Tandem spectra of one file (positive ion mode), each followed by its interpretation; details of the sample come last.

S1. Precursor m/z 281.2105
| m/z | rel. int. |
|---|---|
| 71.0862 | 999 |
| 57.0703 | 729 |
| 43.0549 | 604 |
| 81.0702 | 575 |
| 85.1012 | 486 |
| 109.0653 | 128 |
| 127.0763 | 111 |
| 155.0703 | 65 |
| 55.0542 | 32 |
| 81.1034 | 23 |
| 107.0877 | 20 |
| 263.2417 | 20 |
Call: Ion formula C17H29O3+; adduct and structure open. (p = 0.99). Elutes at 2516 s.
Fragment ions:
m/z 43.0549 C3H7+
m/z 57.0703 C4H9+
m/z 71.0862 C5H11+
m/z 81.0702 C6H9+
m/z 85.1012 C6H13+ (C11H16O3 lost)
m/z 109.0653 C7H9O+ (C10H20O2 lost)
m/z 127.0763 C7H11O2+ (C10H18O lost)
m/z 155.0703 C8H11O3+ (C9H18 lost)

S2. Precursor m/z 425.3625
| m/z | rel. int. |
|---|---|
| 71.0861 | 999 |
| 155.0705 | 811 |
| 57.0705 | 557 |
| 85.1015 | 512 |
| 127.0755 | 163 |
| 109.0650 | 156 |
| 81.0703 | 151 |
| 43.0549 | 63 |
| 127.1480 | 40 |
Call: Level 2: DINCH | C26H48O4 | [M+H]+ | CC(C)CCCCCCOC(=O)C1CCCCC1C(=O)OCCCCCCC(C)C Regioisomers cannot be ruled out by MS2. Elutes at 2516 s.
Fragment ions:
m/z 57.0705 C4H9+ (piece *CC(C)C)
m/z 71.0861 C5H11+ (piece *CCC(C)C)
m/z 81.0703 C6H9+
m/z 85.1015 C6H13+ (piece *CCCC(C)C)
m/z 109.0650 C7H9O+
m/z 127.0755 C7H11O2+
m/z 127.1480 C9H19+ (piece *CCCCCCC(C)C)
m/z 155.0705 C8H11O3+

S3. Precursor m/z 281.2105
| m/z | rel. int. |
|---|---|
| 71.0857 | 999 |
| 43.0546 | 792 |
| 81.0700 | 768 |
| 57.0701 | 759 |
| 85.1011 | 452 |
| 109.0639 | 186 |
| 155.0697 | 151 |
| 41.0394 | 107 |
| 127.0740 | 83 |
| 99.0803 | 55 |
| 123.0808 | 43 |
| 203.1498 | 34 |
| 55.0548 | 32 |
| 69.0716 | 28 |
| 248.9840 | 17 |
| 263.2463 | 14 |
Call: Ion formula C17H29O3+; adduct and structure open. (p = 0.99). Elutes at 2517 s.
Fragment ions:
m/z 41.0394 C3H5+
m/z 43.0546 C3H7+
m/z 57.0701 C4H9+
m/z 71.0857 C5H11+
m/z 81.0700 C6H9+
m/z 85.1011 C6H13+ (C11H16O3 lost)
m/z 99.0803 C6H11O+ (C11H18O2 lost)
m/z 109.0639 C7H9O+ (C10H20O2 lost)
m/z 123.0808 C8H11O+ (C9H18O2 lost)
m/z 155.0697 C8H11O3+ (C9H18 lost)

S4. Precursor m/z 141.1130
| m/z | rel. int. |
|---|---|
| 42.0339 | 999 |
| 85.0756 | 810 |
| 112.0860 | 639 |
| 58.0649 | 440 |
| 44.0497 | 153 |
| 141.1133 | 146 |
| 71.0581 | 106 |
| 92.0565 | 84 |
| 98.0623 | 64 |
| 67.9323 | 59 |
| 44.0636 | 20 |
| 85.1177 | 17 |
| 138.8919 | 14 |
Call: Putatively Methenamine (C6H12N4, [M+H]+): N12CN3CN(C1)CN(C2)C3. Elutes at 2527 s.
Fragment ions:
m/z 42.0339 C2H4N+ (C4H9N3 lost)
m/z 44.0497 C2H6N+ (C4H7N3 lost)
m/z 58.0649 C3H8N+ (C3H5N3 lost)
m/z 85.0756 C4H9N2+ (C2H4N2 lost)
m/z 112.0860 C5H10N3+ (CH3N lost)
m/z 141.1133 C6H13N4+ (precursor)

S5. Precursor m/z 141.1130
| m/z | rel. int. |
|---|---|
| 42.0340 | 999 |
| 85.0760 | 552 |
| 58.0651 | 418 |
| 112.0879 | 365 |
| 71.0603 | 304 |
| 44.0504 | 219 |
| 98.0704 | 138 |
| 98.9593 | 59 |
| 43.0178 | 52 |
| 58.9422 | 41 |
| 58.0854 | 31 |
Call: Putatively Methenamine (C6H12N4, [M+H]+): C1N2CN3CN1CN(C2)C3. Class: Organoheterocyclic compounds > Triazinanes. Elutes at 2529 s.
Fragment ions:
m/z 42.0340 C2H4N+ (C4H9N3 lost)
m/z 44.0504 C2H6N+ (C4H7N3 lost)
m/z 58.0651 C3H8N+ (C3H5N3 lost)
m/z 71.0603 C3H7N2+ (C3H6N2 lost)
m/z 85.0760 C4H9N2+ (C2H4N2 lost)
m/z 98.0704 C4H8N3+ (C2H5N lost)
m/z 112.0879 C5H10N3+ (CH3N lost)

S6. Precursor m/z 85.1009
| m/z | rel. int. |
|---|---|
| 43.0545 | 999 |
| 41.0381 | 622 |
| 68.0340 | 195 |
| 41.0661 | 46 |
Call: Ion formula C6H13+; adduct and structure open. (p = 0.92). Elutes at 2533 s.
Fragment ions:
m/z 41.0381 C3H5+ (C3H8 lost)
m/z 43.0545 C3H7+ (C3H6 lost)

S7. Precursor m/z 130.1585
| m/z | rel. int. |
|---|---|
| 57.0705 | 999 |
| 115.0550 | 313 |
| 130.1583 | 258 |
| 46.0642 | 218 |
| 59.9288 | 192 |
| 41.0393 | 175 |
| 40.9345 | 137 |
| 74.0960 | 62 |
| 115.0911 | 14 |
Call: Ion formula C8H20N+; adduct and structure open. Class: Organonitrogen compounds. (p = 1.00). Elutes at 2537 s.
Fragment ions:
m/z 41.0393 C3H5+ (C5H15N lost)
m/z 46.0642 C2H8N+ (C6H12 lost)
m/z 57.0705 C4H9+ (C4H11N lost)
m/z 74.0960 C4H12N+ (C4H8 lost)
m/z 130.1583 C8H20N+ (precursor)

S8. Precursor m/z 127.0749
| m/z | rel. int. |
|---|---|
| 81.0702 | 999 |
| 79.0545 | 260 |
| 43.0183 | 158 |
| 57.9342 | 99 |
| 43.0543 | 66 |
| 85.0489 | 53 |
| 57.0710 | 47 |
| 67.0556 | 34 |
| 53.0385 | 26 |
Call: Ion formula C7H11O2+; adduct and structure open. (p = 1.00). Elutes at 2543 s.
Fragment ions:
m/z 43.0183 C2H3O+ (C5H8O lost)
m/z 43.0543 C3H7+ (C4H4O2 lost)
m/z 57.0710 C4H9+ (C3H2O2 lost)
m/z 79.0545 C6H7+ (CH4O2 lost)
m/z 81.0702 C6H9+ (CH2O2 lost)

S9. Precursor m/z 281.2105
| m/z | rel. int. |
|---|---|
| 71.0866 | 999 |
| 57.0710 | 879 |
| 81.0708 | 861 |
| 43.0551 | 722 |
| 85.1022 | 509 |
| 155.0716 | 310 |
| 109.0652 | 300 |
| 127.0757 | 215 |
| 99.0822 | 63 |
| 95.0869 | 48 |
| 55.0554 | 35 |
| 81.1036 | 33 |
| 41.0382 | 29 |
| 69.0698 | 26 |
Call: Ion formula C17H29O3+; adduct and structure open. (p = 0.99). Elutes at 2549 s.
Fragment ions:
m/z 43.0551 C3H7+
m/z 57.0710 C4H9+
m/z 71.0866 C5H11+
m/z 81.0708 C6H9+
m/z 85.1022 C6H13+ (C11H16O3 lost)
m/z 109.0652 C7H9O+ (C10H20O2 lost)
m/z 127.0757 C7H11O2+ (C10H18O lost)

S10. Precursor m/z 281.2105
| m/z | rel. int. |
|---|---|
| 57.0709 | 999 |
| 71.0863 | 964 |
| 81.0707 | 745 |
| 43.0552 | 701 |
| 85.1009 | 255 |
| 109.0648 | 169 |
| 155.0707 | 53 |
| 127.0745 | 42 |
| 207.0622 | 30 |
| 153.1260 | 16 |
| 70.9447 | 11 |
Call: Ion formula C17H29O3+; adduct and structure open. (p = 0.99). Elutes at 2551 s.
Fragment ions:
m/z 43.0552 C3H7+
m/z 57.0709 C4H9+
m/z 71.0863 C5H11+
m/z 81.0707 C6H9+
m/z 85.1009 C6H13+ (C11H16O3 lost)
m/z 109.0648 C7H9O+ (C10H20O2 lost)
m/z 127.0745 C7H11O2+ (C10H18O lost)
m/z 155.0707 C8H11O3+ (C9H18 lost)

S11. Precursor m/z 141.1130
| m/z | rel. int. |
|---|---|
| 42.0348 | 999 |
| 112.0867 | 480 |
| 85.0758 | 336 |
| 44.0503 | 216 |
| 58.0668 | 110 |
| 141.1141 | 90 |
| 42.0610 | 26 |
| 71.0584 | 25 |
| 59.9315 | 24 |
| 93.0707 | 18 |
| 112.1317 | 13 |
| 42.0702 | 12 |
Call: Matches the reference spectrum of Methenamine. Formula C6H12N4, ion [M+H]+, structure C1N2CN3CN1CN(C2)C3. Belongs to Triazinanes. Elutes at 2563 s.
Fragment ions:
m/z 42.0348 C2H4N+ (C4H9N3 lost)
m/z 44.0503 C2H6N+ (C4H7N3 lost)
m/z 85.0758 C4H9N2+ (C2H4N2 lost)
m/z 112.0867 C5H10N3+ (CH3N lost)
m/z 141.1141 C6H13N4+ (precursor)

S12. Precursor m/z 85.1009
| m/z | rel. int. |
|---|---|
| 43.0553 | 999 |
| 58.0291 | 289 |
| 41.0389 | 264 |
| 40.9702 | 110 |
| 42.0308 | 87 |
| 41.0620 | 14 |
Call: Ion formula C6H13+; adduct and structure open. (p = 0.92). Elutes at 2566 s.
Fragment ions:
m/z 41.0389 C3H5+ (C3H8 lost)
m/z 43.0553 C3H7+ (C3H6 lost)

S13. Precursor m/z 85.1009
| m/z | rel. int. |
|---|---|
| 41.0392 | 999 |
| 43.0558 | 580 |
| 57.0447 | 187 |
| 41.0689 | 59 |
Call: Ion formula C6H13+; adduct and structure open. Another ion of the same compound would help confirm this. (p = 0.97). Elutes at 2568 s.
Fragment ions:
m/z 41.0392 C3H5+ (C3H8 lost)

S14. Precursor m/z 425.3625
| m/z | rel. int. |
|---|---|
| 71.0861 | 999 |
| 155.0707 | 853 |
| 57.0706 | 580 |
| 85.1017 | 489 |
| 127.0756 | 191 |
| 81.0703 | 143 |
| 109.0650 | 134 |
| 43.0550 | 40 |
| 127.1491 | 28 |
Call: [M+H]+ of DINCH (C26H48O4); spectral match. CC(C)CCCCCCOC(=O)C1CCCCC1C(=O)OCCCCCCC(C)C. Elutes at 2580 s.
Fragment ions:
m/z 57.0706 C4H9+ (piece *CC(C)C)
m/z 71.0861 C5H11+ (piece *CCC(C)C)
m/z 81.0703 C6H9+
m/z 85.1017 C6H13+ (piece *CCCC(C)C)
m/z 109.0650 C7H9O+
m/z 127.0756 C7H11O2+
m/z 127.1491 C9H19+ (piece *CCCCCCC(C)C)
m/z 155.0707 C8H11O3+

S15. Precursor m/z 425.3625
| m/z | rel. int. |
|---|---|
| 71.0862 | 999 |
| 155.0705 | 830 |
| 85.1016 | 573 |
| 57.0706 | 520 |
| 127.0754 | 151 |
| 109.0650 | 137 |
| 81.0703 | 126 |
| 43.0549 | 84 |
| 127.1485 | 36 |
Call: Neutral formula C26H48O4 ([M+H]+); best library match DINCH, SMILES O=C(OCCCCCCC(C)C)C1CCCCC1C(=O)OCCCCCCC(C)C. Elutes at 2581 s.
Fragment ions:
m/z 57.0706 C4H9+ (piece *CC(C)C)
m/z 71.0862 C5H11+ (piece *CCC(C)C)
m/z 81.0703 C6H9+
m/z 85.1016 C6H13+ (piece *CCCC(C)C)
m/z 109.0650 C7H9O+
m/z 127.0754 C7H11O2+
m/z 127.1485 C9H19+ (piece *CCCCCCC(C)C)
m/z 155.0705 C8H11O3+

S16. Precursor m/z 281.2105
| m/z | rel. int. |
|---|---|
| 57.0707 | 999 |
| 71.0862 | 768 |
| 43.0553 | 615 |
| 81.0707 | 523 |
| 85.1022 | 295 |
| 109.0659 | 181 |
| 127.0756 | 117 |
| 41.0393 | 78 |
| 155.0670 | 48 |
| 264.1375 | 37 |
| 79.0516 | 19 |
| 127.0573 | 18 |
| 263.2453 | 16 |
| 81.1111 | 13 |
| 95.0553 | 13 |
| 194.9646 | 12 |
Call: Ion formula C17H29O3+; adduct and structure open. (p = 0.99). Elutes at 2582 s.
Fragment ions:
m/z 41.0393 C3H5+
m/z 43.0553 C3H7+
m/z 57.0707 C4H9+
m/z 71.0862 C5H11+
m/z 81.0707 C6H9+
m/z 85.1022 C6H13+ (C11H16O3 lost)
m/z 109.0659 C7H9O+ (C10H20O2 lost)
m/z 127.0756 C7H11O2+ (C10H18O lost)

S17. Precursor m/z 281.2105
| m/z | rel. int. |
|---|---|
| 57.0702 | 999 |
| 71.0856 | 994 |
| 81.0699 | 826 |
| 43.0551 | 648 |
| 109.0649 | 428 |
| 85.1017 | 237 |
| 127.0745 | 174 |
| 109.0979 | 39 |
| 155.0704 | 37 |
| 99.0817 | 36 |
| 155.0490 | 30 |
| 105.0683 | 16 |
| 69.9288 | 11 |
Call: Ion formula C17H29O3+; adduct and structure open. (p = 0.99). Elutes at 2584 s.
Fragment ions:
m/z 43.0551 C3H7+
m/z 57.0702 C4H9+
m/z 71.0856 C5H11+
m/z 81.0699 C6H9+
m/z 85.1017 C6H13+ (C11H16O3 lost)
m/z 109.0649 C7H9O+ (C10H20O2 lost)
m/z 127.0745 C7H11O2+ (C10H18O lost)

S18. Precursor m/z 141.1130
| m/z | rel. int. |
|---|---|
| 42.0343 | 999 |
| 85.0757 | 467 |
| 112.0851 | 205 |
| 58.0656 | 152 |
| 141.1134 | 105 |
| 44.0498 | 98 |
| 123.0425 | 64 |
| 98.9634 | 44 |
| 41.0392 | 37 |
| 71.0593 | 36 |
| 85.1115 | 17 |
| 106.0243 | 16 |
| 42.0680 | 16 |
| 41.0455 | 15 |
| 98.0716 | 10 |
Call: [M+H]+ of Methenamine (C6H12N4); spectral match. C1N2CN3CN1CN(C2)C3 A positional isomer or stereoisomer could give the same spectrum. Elutes at 2594 s.
Fragment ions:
m/z 42.0343 C2H4N+ (C4H9N3 lost)
m/z 44.0498 C2H6N+ (C4H7N3 lost)
m/z 58.0656 C3H8N+ (C3H5N3 lost)
m/z 85.0757 C4H9N2+ (C2H4N2 lost)
m/z 98.0716 C4H8N3+ (C2H5N lost)
m/z 141.1134 C6H13N4+ (precursor)

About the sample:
Species: Homo sapiens
MS platform: 6545 Q-TOF LC/MS
Run details: a blank or control run
Project: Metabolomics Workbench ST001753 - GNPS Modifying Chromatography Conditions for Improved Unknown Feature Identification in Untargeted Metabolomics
